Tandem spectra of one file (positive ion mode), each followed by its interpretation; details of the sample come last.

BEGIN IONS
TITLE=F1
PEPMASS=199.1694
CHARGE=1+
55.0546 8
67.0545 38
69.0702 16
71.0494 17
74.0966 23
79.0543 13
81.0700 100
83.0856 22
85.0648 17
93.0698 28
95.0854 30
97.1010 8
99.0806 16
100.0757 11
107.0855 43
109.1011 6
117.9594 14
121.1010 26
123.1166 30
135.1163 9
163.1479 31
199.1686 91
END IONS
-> Ion formula C12H23O2+; adduct and structure open. Eluted at 4.9 min.

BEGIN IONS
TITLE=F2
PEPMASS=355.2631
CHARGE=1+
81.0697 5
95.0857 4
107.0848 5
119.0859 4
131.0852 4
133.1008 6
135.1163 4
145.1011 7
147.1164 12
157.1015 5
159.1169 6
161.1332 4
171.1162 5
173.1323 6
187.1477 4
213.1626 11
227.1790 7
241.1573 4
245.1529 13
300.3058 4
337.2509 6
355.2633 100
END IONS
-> Ion C24H35O2+, likely [M+H-2H2O]+ of C24H38O4; structure open. Likely class: Steroids and steroid derivatives. Eluted at 4.9 min.
Chance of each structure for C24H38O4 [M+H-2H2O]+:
0.30 Apocholic acid, CC(CCC(=O)O)C1CCC2=C3CCC4CC(O)CCC4(C)C3CC(O)C21C
0.15 CC(CCC(=O)O)C1CCC2C3C(O)CC4CCC=CC4(C)C3CC(O)C12C
0.55 none of these

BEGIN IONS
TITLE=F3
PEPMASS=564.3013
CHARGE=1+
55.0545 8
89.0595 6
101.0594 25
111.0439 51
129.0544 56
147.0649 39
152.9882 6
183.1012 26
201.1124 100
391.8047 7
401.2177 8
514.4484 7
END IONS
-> Ion formula C26H46NO12+; adduct and structure open. Likely class: Carboxylic acids and derivatives. Eluted at 5.0 min.

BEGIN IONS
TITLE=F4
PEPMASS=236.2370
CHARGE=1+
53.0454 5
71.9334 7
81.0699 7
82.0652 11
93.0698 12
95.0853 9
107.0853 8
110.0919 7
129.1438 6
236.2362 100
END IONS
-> Ion formula C16H30N+; adduct and structure open. Eluted at 5.0 min.
Chance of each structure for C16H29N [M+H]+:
0.07 Gephyrotoxin 235b', C=CCCCCCC1CCC(C)C2CCCN12
0.03 CCCCC(C)C=C1CC(C)C2CCCN2C1 (in silico)
0.90 none of these

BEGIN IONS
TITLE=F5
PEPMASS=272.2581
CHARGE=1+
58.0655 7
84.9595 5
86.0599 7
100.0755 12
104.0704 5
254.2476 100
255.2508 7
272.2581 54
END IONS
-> Ion C16H34NO2+, likely [M+H]+ of C16H33NO2; structure open. Eluted at 5.1 min.
Chance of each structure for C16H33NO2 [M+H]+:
0.11 CCCCCCCCCCCCN1CCOC(O)C1 (in silico)
0.89 none of these

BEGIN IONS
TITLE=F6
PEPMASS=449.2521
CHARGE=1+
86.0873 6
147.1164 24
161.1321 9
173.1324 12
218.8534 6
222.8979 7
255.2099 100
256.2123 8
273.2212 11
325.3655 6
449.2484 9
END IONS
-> Ion formula C25H37O7+; adduct and structure open. Likely class: Steroids and steroid derivatives. Eluted at 5.4 min.
Chance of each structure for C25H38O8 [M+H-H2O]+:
0.30 Androsterone glucuronide, CC12CCC3C(CCC4CC(OC5OC(C(=O)O)C(O)C(O)C5O)CCC43C)C1CCC2=O
0.12 5alpha-dihydrotestosterone 17-O-(beta-glucuronate), CC12CCC(=O)CC1CCC1C2CCC2(C)C(OC3OC(C(=O)O)C(O)C(O)C3O)CCC12
0.58 none of these

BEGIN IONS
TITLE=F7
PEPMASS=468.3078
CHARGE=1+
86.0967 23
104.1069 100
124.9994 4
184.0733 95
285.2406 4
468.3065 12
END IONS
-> LPC 14:0, C22H46NO7P, [M+H]+; lysophosphatidylcholine by its class-specific fragments. Branching and the place of the chain on the backbone are not determined. Eluted at 5.6 min.

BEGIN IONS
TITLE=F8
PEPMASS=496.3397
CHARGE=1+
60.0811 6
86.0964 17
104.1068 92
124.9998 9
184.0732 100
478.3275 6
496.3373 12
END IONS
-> Fragments are those of a lysophosphatidylcholine. Mass fits LPC 16:0, C24H50NO7P, as [M+H]+. Eluted at 6.2 min.

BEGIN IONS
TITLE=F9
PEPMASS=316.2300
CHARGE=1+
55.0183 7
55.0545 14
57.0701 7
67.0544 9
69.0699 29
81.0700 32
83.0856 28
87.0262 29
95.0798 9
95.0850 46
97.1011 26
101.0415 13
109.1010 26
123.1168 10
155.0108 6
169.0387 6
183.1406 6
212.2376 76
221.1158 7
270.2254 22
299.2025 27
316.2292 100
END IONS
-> Ion C17H34NO2S+, likely [M+H]+ of C17H33NO2S; structure open. Likely class: Carboxylic acids and derivatives. Eluted at 6.2 min.
Chance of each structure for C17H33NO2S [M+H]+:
0.42 2-tridecyl-1,3-thiazolidine-4-carboxylic acid, CCCCCCCCCCCCCC1NC(C(=O)O)CS1
0.58 none of these

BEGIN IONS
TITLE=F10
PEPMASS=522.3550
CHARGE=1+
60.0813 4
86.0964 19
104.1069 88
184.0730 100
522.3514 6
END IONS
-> Lipid: LPC 18:1 (C26H52NO7P, [M+H]+). Eluted at 6.4 min.

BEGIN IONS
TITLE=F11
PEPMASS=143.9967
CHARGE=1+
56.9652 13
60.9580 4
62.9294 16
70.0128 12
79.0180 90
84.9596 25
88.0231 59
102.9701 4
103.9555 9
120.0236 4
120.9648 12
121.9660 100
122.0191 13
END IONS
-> Unassigned. Eluted at 6.7 min.

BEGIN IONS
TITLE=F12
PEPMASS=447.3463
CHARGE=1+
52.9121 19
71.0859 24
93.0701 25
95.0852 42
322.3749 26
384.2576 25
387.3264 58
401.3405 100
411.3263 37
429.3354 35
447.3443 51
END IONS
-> Ion formula C28H47O4+; adduct and structure open. Eluted at 7.0 min.

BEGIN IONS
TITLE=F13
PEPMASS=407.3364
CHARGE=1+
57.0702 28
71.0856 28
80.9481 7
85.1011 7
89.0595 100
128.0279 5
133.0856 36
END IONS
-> Level 3: C22H46O6 | [M+H]+ | Laureth-5 or isomer | CCCCCCCCCCCCOCCOCCOCCOCCOCCO Branching and double-bond position are not determined by this spectrum. Class: Organic oxygen compounds > Organooxygen compounds. Eluted at 7.1 min.

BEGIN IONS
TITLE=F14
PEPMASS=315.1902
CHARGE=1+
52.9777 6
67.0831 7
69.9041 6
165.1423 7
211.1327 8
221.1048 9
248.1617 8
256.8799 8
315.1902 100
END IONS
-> Unassigned. Eluted at 7.2 min.

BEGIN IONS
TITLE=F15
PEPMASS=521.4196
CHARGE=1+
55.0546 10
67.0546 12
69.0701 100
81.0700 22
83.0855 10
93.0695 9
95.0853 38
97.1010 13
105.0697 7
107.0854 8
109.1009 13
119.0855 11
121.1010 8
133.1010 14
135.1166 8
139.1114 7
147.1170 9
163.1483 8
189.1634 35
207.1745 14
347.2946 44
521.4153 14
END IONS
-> Ion formula C32H57O5+; adduct and structure open. Eluted at 7.3 min.

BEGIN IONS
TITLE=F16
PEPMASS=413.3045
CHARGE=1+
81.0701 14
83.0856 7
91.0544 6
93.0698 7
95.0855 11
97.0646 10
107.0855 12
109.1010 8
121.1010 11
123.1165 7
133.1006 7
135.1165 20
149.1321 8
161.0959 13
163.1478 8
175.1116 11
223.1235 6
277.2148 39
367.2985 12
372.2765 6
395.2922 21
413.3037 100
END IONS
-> Ion C27H41O3+, likely [M+H]+ of C27H40O3; structure open. Likely class: Steroids and steroid derivatives. Eluted at 7.3 min.
Chance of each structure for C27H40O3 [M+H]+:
0.15 CC(CCCC(C)C1CCC2C3C=CC4=CC(=O)CCC4(C)C3CCC12C)C(=O)O (in silico)
0.04 COC(=O)CCCCC(C)C1CCC2C3C=CC4=CC(=O)CCC4(C)C3CCC12C
0.81 none of these

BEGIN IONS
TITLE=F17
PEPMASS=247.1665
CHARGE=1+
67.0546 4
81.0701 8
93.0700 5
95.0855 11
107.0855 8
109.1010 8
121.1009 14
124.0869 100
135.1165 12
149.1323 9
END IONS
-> Ion formula C12H19N6+; adduct and structure open. Eluted at 7.3 min.

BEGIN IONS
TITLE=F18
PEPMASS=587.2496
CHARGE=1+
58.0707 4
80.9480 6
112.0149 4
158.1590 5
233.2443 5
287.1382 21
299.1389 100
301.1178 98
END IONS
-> Ion formula C32H35N4O7+; adduct and structure open. Likely class: Tetrapyrroles and derivatives. Eluted at 7.5 min.

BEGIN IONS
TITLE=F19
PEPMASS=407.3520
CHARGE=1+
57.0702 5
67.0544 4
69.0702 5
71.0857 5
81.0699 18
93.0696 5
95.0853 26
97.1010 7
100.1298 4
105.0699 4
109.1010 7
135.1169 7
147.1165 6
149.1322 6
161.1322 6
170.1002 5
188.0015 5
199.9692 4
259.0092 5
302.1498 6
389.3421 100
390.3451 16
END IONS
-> Ion formula C26H47O3+; adduct and structure open. Eluted at 7.5 min.

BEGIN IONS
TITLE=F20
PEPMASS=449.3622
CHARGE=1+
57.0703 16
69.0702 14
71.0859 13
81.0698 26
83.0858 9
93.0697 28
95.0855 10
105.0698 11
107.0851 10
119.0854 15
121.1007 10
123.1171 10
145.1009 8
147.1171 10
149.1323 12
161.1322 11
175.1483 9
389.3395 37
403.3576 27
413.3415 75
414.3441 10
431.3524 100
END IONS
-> Ion formula C28H49O4+; adduct and structure open. Eluted at 7.7 min.

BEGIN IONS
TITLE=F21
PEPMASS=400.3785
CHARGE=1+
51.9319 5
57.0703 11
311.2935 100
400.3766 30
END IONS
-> Ion formula C24H50NO3+; adduct and structure open. Eluted at 7.7 min.

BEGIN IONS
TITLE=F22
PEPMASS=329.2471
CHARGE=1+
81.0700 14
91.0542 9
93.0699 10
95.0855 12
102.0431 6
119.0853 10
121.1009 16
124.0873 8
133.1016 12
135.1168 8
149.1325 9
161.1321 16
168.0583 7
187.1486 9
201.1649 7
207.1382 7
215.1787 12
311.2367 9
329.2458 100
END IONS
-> Ion formula C22H33O2+; adduct and structure open. Likely class: Fatty Acyls. Eluted at 7.7 min.

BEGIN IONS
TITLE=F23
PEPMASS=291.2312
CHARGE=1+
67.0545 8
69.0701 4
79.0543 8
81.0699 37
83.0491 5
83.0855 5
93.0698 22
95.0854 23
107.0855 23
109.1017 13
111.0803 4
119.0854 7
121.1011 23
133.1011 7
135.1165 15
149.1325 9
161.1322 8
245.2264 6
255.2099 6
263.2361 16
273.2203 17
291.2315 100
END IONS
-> Ion formula C19H31O2+; adduct and structure open. Likely class: Fatty Acyls. Eluted at 8.3 min.

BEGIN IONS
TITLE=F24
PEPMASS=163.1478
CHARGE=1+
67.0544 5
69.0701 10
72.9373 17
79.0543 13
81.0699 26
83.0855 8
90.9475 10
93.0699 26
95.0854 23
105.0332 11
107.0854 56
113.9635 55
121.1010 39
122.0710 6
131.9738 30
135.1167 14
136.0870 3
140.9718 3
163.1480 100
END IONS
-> Ion formula C12H19+; adduct and structure open. Eluted at 8.9 min.

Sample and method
Source: Homo sapiens
Instrument: Q Exactive
Time: Visit2
Method: C18 positive mode Q Exactive
Sampling clock time: 5:20
Extract: methanol-water (4:1)
Material: blood plasma
Clinical group: sleep deprivation
Title: ONR Primary - Human-Plasma
